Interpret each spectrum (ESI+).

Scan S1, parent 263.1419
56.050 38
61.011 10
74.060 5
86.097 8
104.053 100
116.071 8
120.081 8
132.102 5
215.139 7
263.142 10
Likely formula C11H22N2O3S ([M+H]+, ion C11H23N2O3S+). Class: Carboxylic acids and derivatives. Confidence 0.99. RT 1.7 min.
Assigned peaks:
  56.050: C3H6N+
  61.011: C2H5S+
  74.060: C3H8NO+
  86.097: C5H12N+
  104.053: C4H10NS+
  116.071: C5H10NO2+
  120.081: C8H10N+
  132.102: C6H14NO2+
  215.139: C10H19N2O3+ (loss of CH4S)
  263.142: C11H23N2O3S+ precursor
Possible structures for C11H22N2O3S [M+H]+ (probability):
  methionylisoleucine, CCC(C)C(NC(=O)C(N)CCSC)C(=O)O: 30%
  Met-Leu, CSCCC(N)C(=O)NC(CC(C)C)C(=O)O: 17%
  none of these: 53%

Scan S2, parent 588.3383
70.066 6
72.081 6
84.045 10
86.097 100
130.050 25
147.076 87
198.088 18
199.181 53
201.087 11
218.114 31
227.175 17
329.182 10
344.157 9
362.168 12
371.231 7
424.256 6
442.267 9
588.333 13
Likely formula C25H45N7O9 ([M+H]+, ion C25H46N7O9+). Class: Polypeptides. Confidence 0.92. RT 1.6 min.
Assigned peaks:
  70.066: C4H8N+
  72.081: C4H10N+
  84.045: C4H6NO+
  86.097: C5H12N+
  130.050: C5H8NO3+
  147.076: C5H11N2O3+
  198.088: C8H12N3O3+
  199.181: C11H23N2O+
  227.175: C12H23N2O2+
  344.157: C13H22N5O6+
  362.168: C13H24N5O7+
  442.267: C20H36N5O6+
  588.333: C25H46N7O9+ precursor

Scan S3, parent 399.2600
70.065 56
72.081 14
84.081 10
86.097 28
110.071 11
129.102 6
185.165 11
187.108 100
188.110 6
Likely formula C19H34N4O5 ([M+H]+, ion C19H35N4O5+). Class: Polypeptides. Confidence 0.98. RT 1.5 min.
Assigned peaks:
  70.065: C4H8N+
  72.081: C4H10N+
  84.081: C5H10N+
  86.097: C5H12N+
  110.071: C5H8N3+
  129.102: C6H13N2O+
  185.165: C10H21N2O+
  187.108: C8H15N2O3+
Possible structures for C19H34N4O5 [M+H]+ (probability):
  CC(C)CC(N)C(=O)NC(C(=O)N1CCCC1C(=O)NC(C)C(=O)O)C(C)C (in silico): 6%
  CCC(C)C(N)C(=O)NC(C(=O)N1CCCC1C(=O)NC(C)C(=O)O)C(C)C (in silico): 4%
  CCC(C)C(NC(=O)C(N)C(C)C)C(=O)N1CCCC1C(=O)NC(C)C(=O)O (in silico): 4%
  none of these: 86%

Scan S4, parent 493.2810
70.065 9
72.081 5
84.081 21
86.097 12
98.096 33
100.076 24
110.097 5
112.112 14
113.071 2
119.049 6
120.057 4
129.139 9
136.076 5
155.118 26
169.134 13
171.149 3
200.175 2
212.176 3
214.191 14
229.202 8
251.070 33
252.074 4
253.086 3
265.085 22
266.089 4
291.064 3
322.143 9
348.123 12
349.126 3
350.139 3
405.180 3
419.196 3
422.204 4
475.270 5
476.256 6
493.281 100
Likely formula C28H36N4O4 ([M+H]+, ion C28H37N4O4+). Confidence 0.98. RT 2.0 min.
Assigned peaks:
  70.065: C4H8N+
  72.081: C4H10N+
  84.081: C5H10N+
  86.097: C5H12N+
  98.096: C6H12N+
  100.076: C5H10NO+
  110.097: C7H12N+
  112.112: C7H14N+
  113.071: C5H9N2O+
  119.049: C8H7O+
  129.139: C7H17N2+
  136.076: C8H10NO+
  155.118: C8H15N2O+
  169.134: C9H17N2O+
  171.149: C9H19N2O+
  200.175: C10H22N3O+
  212.176: C11H22N3O+
  214.191: C11H24N3O+
  229.202: C11H25N4O+
  251.070: C16H11O3+
  253.086: C16H13O3+
  265.085: C17H13O3+
  322.143: C20H20NO3+
  348.123: C21H18NO4+
  350.139: C21H20NO4+
  405.180: C24H25N2O4+ (loss of C4H12N2)
  419.196: C25H27N2O4+ (loss of C3H10N2)
  422.204: C24H28N3O4+ (loss of C4H9N)
  475.270: C28H35N4O3+ (loss of H2O)
  476.256: C28H34N3O4+ (loss of NH3)
  493.281: C28H37N4O4+ precursor
Possible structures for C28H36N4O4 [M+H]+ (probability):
  O=C1C2c3cc(ccc3OC2c2ccc(O)cc2)C2CC(O)=NCCCN1CCCCNCCCN2: 28%
  O=C1CC2NCCCNCCCCN(CCCN1)C(=O)C=Cc1ccc(O)c(c1)Oc1ccc2cc1: 17%
  O=C1CC2NCCCCNCCCN(CCCN1)C(=O)C1c3cc2ccc3OC1c1ccc(O)cc1: 5%
  O=C1CC2NCCCNCCCCN(CCCN1)C(=O)C1c3c(cccc32)OC1c1ccc(O)cc1: 4%
  none of these: 46%

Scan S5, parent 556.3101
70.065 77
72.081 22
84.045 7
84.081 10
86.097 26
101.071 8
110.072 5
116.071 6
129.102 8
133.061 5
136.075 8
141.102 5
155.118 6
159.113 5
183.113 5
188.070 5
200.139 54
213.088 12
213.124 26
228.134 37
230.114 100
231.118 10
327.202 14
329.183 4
Likely formula C24H41N7O8 ([M+H]+, ion C24H42N7O8+). Confidence 0.95. RT 1.9 min.
Assigned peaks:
  70.065: C4H8N+
  72.081: C4H10N+
  84.045: C4H6NO+
  84.081: C5H10N+
  86.097: C5H12N+
  101.071: C4H9N2O+
  110.072: C5H8N3+
  116.071: C5H10NO2+
  129.102: C6H13N2O+
  133.061: C4H9N2O3+
  136.075: C8H10NO+
  141.102: C7H13N2O+
  155.118: C8H15N2O+
  159.113: C7H15N2O2+
  183.113: C9H15N2O2+
  188.070: C11H10NO2+
  200.139: C9H18N3O2+
  213.124: C10H17N2O3+
  228.134: C10H18N3O3+
  329.183: C14H25N4O5+
Possible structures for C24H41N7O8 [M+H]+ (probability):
  CCC(C)C(NC(=O)C(N)CC(N)=O)C(=O)NC(C(=O)N1CCCC1C(=O)NC(CC(N)=O)C(=O)O)C(C)C (in silico): 12%
  CC(C)CC(NC(=O)C(N)CC(N)=O)C(=O)NC(C(=O)N1CCCC1C(=O)NC(CC(N)=O)C(=O)O)C(C)C (in silico): 3%
  none of these: 85%

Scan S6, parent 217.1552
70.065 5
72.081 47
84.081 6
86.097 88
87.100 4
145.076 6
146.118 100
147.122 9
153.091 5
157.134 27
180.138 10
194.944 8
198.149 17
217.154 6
Likely formula C10H20N2O3 ([M+H]+, ion C10H21N2O3+). Class: Carboxylic acids and derivatives. Confidence 0.95. RT 1.8 min.
Assigned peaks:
  70.065: C4H8N+
  72.081: C4H10N+
  84.081: C5H10N+
  86.097: C5H12N+
  146.118: C7H16NO2+ (loss of C3H5NO)
  153.091: C9H13O2+ (loss of CH8N2O)
  157.134: C8H17N2O+ (loss of C2H4O2)
  217.154: C10H21N2O3+ precursor

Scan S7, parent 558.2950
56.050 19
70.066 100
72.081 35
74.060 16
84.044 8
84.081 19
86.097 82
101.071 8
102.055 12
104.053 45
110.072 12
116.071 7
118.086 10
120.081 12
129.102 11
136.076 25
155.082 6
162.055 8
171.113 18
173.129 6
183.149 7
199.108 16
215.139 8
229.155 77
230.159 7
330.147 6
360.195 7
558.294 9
Likely formula C25H43N5O7S ([M+H]+, ion C25H44N5O7S+). Class: Polypeptides. Confidence 0.95. RT 2.4 min.
Assigned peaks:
  56.050: C3H6N+
  70.066: C4H8N+
  72.081: C4H10N+
  74.060: C3H8NO+
  84.044: C4H6NO+
  84.081: C5H10N+
  86.097: C5H12N+
  101.071: C4H9N2O+
  102.055: C4H8NO2+
  104.053: C4H10NS+
  110.072: C5H8N3+
  116.071: C5H10NO2+
  118.086: C5H12NO2+
  120.081: C8H10N+
  129.102: C6H13N2O+
  136.076: C8H10NO+
  155.082: C7H11N2O2+
  162.055: C9H8NO2+
  171.113: C8H15N2O2+
  173.129: C8H17N2O2+
  183.149: C10H19N2O+
  199.108: C9H15N2O3+
  215.139: C10H19N2O3+
  229.155: C11H21N2O3+
  558.294: C25H44N5O7S+ precursor
Possible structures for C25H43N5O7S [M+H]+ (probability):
  CCC(C)C(NC(=O)C1CCCN1C(=O)C(CCSC)NC(=O)C1CCCN1C(=O)C(N)C(C)O)C(=O)O (in silico): 18%
  none of these: 82%

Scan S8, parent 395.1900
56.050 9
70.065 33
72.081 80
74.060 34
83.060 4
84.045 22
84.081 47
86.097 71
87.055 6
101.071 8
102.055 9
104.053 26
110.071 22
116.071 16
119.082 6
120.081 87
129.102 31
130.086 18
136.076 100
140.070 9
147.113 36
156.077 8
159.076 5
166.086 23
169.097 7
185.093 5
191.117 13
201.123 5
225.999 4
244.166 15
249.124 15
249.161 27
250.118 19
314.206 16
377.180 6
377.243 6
Likely formula C18H26N4O6 ([M+H]+, ion C18H27N4O6+). Confidence 0.92. RT 1.5 min.
Assigned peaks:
  56.050: C3H6N+
  70.065: C4H8N+
  72.081: C4H10N+
  74.060: C3H8NO+
  83.060: C4H7N2+
  84.045: C4H6NO+
  84.081: C5H10N+
  86.097: C5H12N+
  87.055: C3H7N2O+
  101.071: C4H9N2O+
  102.055: C4H8NO2+
  110.071: C5H8N3+
  116.071: C5H10NO2+
  119.082: C4H11N2O2+
  120.081: C8H10N+
  129.102: C6H13N2O+
  130.086: C6H12NO2+
  136.076: C8H10NO+
  140.070: C7H10NO2+
  147.113: C6H15N2O2+
  156.077: C6H10N3O2+
  159.076: C6H11N2O3+
  166.086: C9H12NO2+
  169.097: C8H13N2O2+
  185.093: C8H13N2O3+
  191.117: C11H15N2O+
  201.123: C9H17N2O3+
  244.166: C11H22N3O3+
  249.124: C13H17N2O3+
  249.161: C14H21N2O2+
  250.118: C12H16N3O3+
  377.180: C18H25N4O5+ (loss of H2O)

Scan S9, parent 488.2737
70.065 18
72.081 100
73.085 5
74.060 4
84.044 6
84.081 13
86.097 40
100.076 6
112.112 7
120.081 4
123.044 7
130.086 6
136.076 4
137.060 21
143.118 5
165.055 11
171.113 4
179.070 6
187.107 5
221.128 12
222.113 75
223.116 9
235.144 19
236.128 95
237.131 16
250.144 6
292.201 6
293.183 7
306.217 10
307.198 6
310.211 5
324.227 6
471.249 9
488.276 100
Composition C26H38N3O6+; not identified further. Class: Phenols. Confidence 0.99. RT 2.2 min.
Assigned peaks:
  70.065: C4H8N+
  72.081: C4H10N+
  74.060: C3H8NO+
  84.044: C4H6NO+
  84.081: C5H10N+
  86.097: C5H12N+
  100.076: C5H10NO+
  112.112: C7H14N+
  120.081: C8H10N+
  123.044: C7H7O2+
  130.086: C6H12NO2+
  136.076: C8H10NO+
  137.060: C8H9O2+
  143.118: C7H15N2O+
  165.055: C9H9O3+
  171.113: C8H15N2O2+
  179.070: C10H11O3+
  187.107: C8H15N2O3+
  221.128: C12H17N2O2+
  222.113: C12H16NO3+
  235.144: C13H19N2O2+
  236.128: C13H18NO3+
  250.144: C14H20NO3+
  292.201: C16H26N3O2+
  306.217: C17H28N3O2+
  310.211: C16H28N3O3+
  324.227: C17H30N3O3+
  471.249: C26H35N2O6+ (loss of NH3)
  488.276: C26H38N3O6+ precursor

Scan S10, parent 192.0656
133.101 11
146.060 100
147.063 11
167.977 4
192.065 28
Likely formula C10H9NO3 ([M+H]+, ion C10H10NO3+). Confidence 0.98. RT 2.3 min.
Assigned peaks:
  146.060: C9H8NO+ (loss of CH2O2)
  192.065: C10H10NO3+ precursor
Possible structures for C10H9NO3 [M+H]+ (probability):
  5-hydroxyindole-3-acetic acid, O=C(O)Cc1c[nH]c2ccc(O)cc12: 43%
  (2-oxo-2,3-dihydro-1H-indol-3-yl)acetic acid, O=C(O)CC1C(O)=Nc2ccccc21: 12%
  none of these: 45%

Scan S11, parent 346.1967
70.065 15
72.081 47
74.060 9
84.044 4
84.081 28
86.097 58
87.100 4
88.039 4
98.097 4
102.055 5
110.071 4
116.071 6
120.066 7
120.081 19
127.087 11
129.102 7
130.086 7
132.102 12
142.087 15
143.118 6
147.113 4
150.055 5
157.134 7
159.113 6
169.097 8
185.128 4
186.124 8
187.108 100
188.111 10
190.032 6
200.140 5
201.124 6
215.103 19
Likely formula C15H27N3O6 ([M+H]+, ion C15H28N3O6+). Class: Polypeptides. Confidence 0.94. RT 1.9 min.
Assigned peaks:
  70.065: C4H8N+
  72.081: C4H10N+
  74.060: C3H8NO+
  84.044: C4H6NO+
  84.081: C5H10N+
  86.097: C5H12N+
  88.039: C3H6NO2+
  98.097: C6H12N+
  102.055: C4H8NO2+
  110.071: C5H8N3+
  116.071: C5H10NO2+
  120.066: C4H10NO3+
  120.081: C8H10N+
  127.087: C6H11N2O+
  129.102: C6H13N2O+
  130.086: C6H12NO2+
  132.102: C6H14NO2+
  142.087: C7H12NO2+
  143.118: C7H15N2O+
  147.113: C6H15N2O2+
  150.055: C8H8NO2+
  157.134: C8H17N2O+
  159.113: C7H15N2O2+
  169.097: C8H13N2O2+
  185.128: C9H17N2O2+
  186.124: C8H16N3O2+
  187.108: C8H15N2O3+
  200.140: C9H18N3O2+
  201.124: C9H17N2O3+
  215.103: C9H15N2O4+
Possible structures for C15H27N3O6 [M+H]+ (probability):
  Val-Asp-Ile, CCC(C)C(NC(=O)C(CC(=O)O)NC(=O)C(N)C(C)C)C(=O)O: 9%
  Val-Asp-Leu, CC(C)CC(NC(=O)C(CC(=O)O)NC(=O)C(N)C(C)C)C(=O)O: 7%
  none of these: 84%

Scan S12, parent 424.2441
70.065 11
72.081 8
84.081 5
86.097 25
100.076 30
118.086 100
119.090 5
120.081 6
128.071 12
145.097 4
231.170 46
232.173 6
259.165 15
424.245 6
Likely formula C21H33N3O6 ([M+H]+, ion C21H34N3O6+). Class: Carboxylic acids and derivatives. Confidence 0.96. RT 2.4 min.
Assigned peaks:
  70.065: C4H8N+
  72.081: C4H10N+
  84.081: C5H10N+
  86.097: C5H12N+
  100.076: C5H10NO+
  118.086: C5H12NO2+
  120.081: C8H10N+
  128.071: C6H10NO2+
  145.097: C6H13N2O2+
  231.170: C11H23N2O3+
  259.165: C12H23N2O4+
  424.245: C21H34N3O6+ precursor

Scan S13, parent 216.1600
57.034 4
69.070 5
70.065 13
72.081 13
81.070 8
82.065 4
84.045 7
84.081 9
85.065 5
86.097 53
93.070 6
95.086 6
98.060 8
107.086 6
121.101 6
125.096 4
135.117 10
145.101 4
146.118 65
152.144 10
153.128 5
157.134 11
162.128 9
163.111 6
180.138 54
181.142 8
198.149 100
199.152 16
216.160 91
Likely formula C11H21NO3 ([M+H]+, ion C11H22NO3+). Confidence 0.89. RT 1.8 min.
Assigned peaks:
  57.034: C3H5O+
  69.070: C5H9+
  70.065: C4H8N+
  72.081: C4H10N+
  81.070: C6H9+
  82.065: C5H8N+
  84.045: C4H6NO+
  84.081: C5H10N+
  85.065: C5H9O+
  86.097: C5H12N+
  93.070: C7H9+
  95.086: C7H11+
  98.060: C5H8NO+
  107.086: C8H11+
  121.101: C9H13+ (loss of C2H9NO3)
  125.096: C8H13O+ (loss of C3H9NO2)
  135.117: C10H15+ (loss of CH7NO3)
  145.101: C11H13+ (loss of H9NO3)
  146.118: C7H16NO2+ (loss of C4H6O)
  152.144: C10H18N+ (loss of CH2O2 + H2O)
  153.128: C10H17O+ (loss of CH5NO2)
  162.128: C11H16N+ (loss of 3 H2O)
  163.111: C11H15O+ (loss of 2 H2O + NH3)
  180.138: C11H18NO+ (loss of 2 H2O)
  198.149: C11H20NO2+ (loss of H2O)
  216.160: C11H22NO3+ precursor

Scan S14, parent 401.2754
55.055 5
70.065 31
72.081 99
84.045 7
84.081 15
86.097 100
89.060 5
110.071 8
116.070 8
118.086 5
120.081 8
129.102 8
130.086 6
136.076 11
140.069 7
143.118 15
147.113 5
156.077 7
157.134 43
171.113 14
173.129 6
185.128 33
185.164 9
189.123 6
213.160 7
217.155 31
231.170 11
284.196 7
Likely formula C19H36N4O5 ([M+H]+, ion C19H37N4O5+). Class: Polypeptides. Confidence 0.96. RT 2.2 min.
Assigned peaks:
  55.055: C4H7+
  70.065: C4H8N+
  72.081: C4H10N+
  84.045: C4H6NO+
  84.081: C5H10N+
  86.097: C5H12N+
  110.071: C5H8N3+
  116.070: C5H10NO2+
  118.086: C5H12NO2+
  120.081: C8H10N+
  129.102: C6H13N2O+
  130.086: C6H12NO2+
  136.076: C8H10NO+
  143.118: C7H15N2O+
  147.113: C6H15N2O2+
  156.077: C6H10N3O2+
  157.134: C8H17N2O+
  171.113: C8H15N2O2+
  173.129: C8H17N2O2+
  185.128: C9H17N2O2+
  185.164: C10H21N2O+
  189.123: C8H17N2O3+
  213.160: C11H21N2O2+
  217.155: C10H21N2O3+
  231.170: C11H23N2O3+
  284.196: C14H26N3O3+
Possible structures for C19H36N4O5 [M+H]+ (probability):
  CCC(C)C(NC(=O)C(C)N)C(=O)NC(C(=O)NC(C(=O)O)C(C)C)C(C)C: 29%
  CC(C)CC(NC(=O)C(C)N)C(=O)NC(C(=O)NC(C(=O)O)C(C)C)C(C)C (in silico): 3%
  none of these: 68%

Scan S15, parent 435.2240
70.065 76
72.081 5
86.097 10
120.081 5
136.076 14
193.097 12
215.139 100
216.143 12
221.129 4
Likely formula C21H30N4O6 ([M+H]+, ion C21H31N4O6+). Class: Polypeptides. Confidence 0.99. RT 2.0 min.
Assigned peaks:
  70.065: C4H8N+
  72.081: C4H10N+
  86.097: C5H12N+
  120.081: C8H10N+
  136.076: C8H10NO+
  193.097: C10H13N2O2+
  215.139: C10H19N2O3+
  221.129: C12H17N2O2+
Possible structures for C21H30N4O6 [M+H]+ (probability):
  CC(C)C(NC(=O)C1CCCN1C(=O)C(Cc1ccc(O)cc1)NC(=O)CN)C(=O)O (in silico): 21%
  none of these: 79%

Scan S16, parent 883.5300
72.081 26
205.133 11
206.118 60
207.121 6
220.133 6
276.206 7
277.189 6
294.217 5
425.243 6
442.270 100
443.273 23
Composition C50H71N6O8+; not identified further. Confidence 0.91. RT 2.3 min.
Assigned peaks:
  72.081: C4H10N+
  205.133: C12H17N2O+
  206.118: C12H16NO2+
  220.133: C13H18NO2+
  276.206: C16H26N3O+
  294.217: C16H28N3O2+

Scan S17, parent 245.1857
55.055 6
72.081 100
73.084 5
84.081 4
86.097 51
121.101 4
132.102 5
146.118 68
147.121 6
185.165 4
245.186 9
Likely formula C12H24N2O3 ([M+H]+, ion C12H25N2O3+). Class: Carboxylic acids and derivatives. Confidence 1.00. RT 2.3 min.
Assigned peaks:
  55.055: C4H7+
  72.081: C4H10N+
  84.081: C5H10N+
  86.097: C5H12N+
  121.101: C9H13+
  132.102: C6H14NO2+
  146.118: C7H16NO2+ (loss of C5H9NO)
  185.165: C10H21N2O+ (loss of C2H4O2)
  245.186: C12H25N2O3+ precursor

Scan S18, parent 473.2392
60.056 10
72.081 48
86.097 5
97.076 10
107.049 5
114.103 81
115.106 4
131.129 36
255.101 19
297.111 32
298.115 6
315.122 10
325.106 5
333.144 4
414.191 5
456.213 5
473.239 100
Likely formula C24H32N4O6 ([M+H]+, ion C24H33N4O6+). Confidence 0.94. RT 2.6 min.
Assigned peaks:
  72.081: C4H10N+
  86.097: C5H12N+
  97.076: C5H9N2+
  107.049: C7H7O+
  114.103: C5H12N3+
  131.129: C5H15N4+
  255.101: C16H15O3+
  297.111: C18H17O4+
  315.122: C18H19O5+
  325.106: C19H17O5+
  333.144: C17H21N2O5+
  414.191: C23H28NO6+ (loss of CH5N3)
  456.213: C24H30N3O6+ (loss of NH3)
  473.239: C24H33N4O6+ precursor

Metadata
Organism or sample type: Mus musculus
Mass spectrometer: Q Exactive
Study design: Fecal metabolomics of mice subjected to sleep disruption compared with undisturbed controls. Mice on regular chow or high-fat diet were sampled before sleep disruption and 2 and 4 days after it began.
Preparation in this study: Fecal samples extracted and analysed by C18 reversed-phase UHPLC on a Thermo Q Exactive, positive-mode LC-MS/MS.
Time: day 4 of sleep disruption
Treatment: sleep disruption
Method: C18 RP UHPLC, Q Exactive, positive mode
Material: feces
Latitude and longitude as deposited: 42.06 N, 87.67 W
Medium: regular chow diet
Strain: C57BL/6N
Dataset: ONR MouseStudy
Keywords: Sleep Disruption
Repository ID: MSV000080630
